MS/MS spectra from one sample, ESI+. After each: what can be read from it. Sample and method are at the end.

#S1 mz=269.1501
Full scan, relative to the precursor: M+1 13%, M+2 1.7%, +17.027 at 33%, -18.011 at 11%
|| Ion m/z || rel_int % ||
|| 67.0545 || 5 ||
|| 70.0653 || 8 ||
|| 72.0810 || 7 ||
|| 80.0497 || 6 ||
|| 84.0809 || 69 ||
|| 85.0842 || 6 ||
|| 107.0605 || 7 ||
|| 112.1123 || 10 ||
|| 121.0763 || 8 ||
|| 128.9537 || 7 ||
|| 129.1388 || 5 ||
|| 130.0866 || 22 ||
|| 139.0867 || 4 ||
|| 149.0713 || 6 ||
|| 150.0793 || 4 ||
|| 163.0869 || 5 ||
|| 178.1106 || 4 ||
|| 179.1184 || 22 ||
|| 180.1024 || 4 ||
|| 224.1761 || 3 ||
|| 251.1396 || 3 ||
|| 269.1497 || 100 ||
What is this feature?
Ion formula C13H21N2O4+; adduct and structure open. tR 1222 s. Collision energy 53.
Annotated peaks: 269.1497 = C13H21N2O4+ (precursor); 251.1396 = C13H19N2O3+ (H2O lost); 180.1024 = C10H14NO2+ (C3H7NO2 lost); 179.1184 = C10H15N2O+ (C3H6O3 lost); 163.0869 = C9H11N2O+; 149.0713 = C8H9N2O+; 139.0867 = C7H11N2O+; 130.0866 = C6H12NO2+; 129.1388 = C7H17N2+; 121.0763 = C7H9N2+; 112.1123 = C7H14N+; 107.0605 = C6H7N2+; 84.0809 = C5H10N+; 80.0497 = C5H6N+; 72.0810 = C4H10N+; 70.0653 = C4H8N+; 67.0545 = C5H7+

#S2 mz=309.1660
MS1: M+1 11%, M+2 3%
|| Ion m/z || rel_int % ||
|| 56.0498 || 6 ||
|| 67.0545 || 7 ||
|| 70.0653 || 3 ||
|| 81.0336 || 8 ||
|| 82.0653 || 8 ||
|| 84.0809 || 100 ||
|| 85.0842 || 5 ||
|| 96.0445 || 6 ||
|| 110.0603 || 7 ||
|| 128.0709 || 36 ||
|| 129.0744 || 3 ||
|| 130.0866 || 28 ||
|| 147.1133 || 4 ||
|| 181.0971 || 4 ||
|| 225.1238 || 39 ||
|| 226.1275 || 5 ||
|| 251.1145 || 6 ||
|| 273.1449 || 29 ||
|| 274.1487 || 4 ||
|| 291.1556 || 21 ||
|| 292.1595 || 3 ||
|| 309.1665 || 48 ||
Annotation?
C12H24N2O7, seen as [M+H]+. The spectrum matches fructosyl-lysine, NC(CCCCNCC(=O)C(O)C(O)C(O)CO)C(=O)O (MSI level 2). Regioisomers cannot be ruled out by MS2. tR 1222 s. Collision energy 53.
Annotated peaks: 309.1665 = C12H25N2O7+ (precursor); 291.1556 = C12H23N2O6+ (H2O lost); 273.1449 = C12H21N2O5+ (2 H2O lost); 225.1238 = C11H17N2O3+ (CH8O4 lost); 147.1133 = C6H15N2O2+; 130.0866 = C6H12NO2+; 128.0709 = C6H10NO2+; 110.0603 = C6H8NO+; 96.0445 = C5H6NO+; 84.0809 = C5H10N+; 82.0653 = C5H8N+; 81.0336 = C5H5O+

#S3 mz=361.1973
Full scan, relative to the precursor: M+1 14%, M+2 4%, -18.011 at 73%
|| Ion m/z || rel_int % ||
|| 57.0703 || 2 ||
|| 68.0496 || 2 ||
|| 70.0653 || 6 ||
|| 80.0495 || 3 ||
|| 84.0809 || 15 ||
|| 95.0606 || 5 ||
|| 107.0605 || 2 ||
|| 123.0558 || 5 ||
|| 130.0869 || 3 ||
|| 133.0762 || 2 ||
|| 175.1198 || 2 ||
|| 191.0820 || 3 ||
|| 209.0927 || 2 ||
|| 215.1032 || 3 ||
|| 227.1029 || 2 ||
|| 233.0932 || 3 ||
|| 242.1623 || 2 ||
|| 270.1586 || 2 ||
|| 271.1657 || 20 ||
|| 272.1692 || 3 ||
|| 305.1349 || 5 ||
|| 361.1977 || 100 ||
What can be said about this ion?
Level 4: C16H28N2O7 | [M+H]+. tR 1222 s. Collision energy 53.
Annotated peaks: 361.1977 = C16H29N2O7+ (precursor); 305.1349 = C12H21N2O7+ (C4H8 lost); 271.1657 = C13H23N2O4+ (C3H6O3 lost); 270.1586 = C13H22N2O4+•; 227.1029 = C10H15N2O4+; 215.1032 = C9H15N2O4+; 191.0820 = C10H11N2O2+; 133.0762 = C8H9N2+; 130.0869 = C6H12NO2+; 123.0558 = C6H7N2O+; 107.0605 = C6H7N2+; 95.0606 = C5H7N2+; 84.0809 = C5H10N+; 80.0495 = C5H6N+; 70.0653 = C4H8N+; 68.0496 = C4H6N+; 57.0703 = C4H9+

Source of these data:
Source given for the study: Mus musculus
Mass spectrometer: Thermo Q Exactive Orbitrap
Run details: material: Feces; chromatography: HILIC; Merck SeQuant ZIC-pHILIC (150 x 2.1mm,5um)
Title: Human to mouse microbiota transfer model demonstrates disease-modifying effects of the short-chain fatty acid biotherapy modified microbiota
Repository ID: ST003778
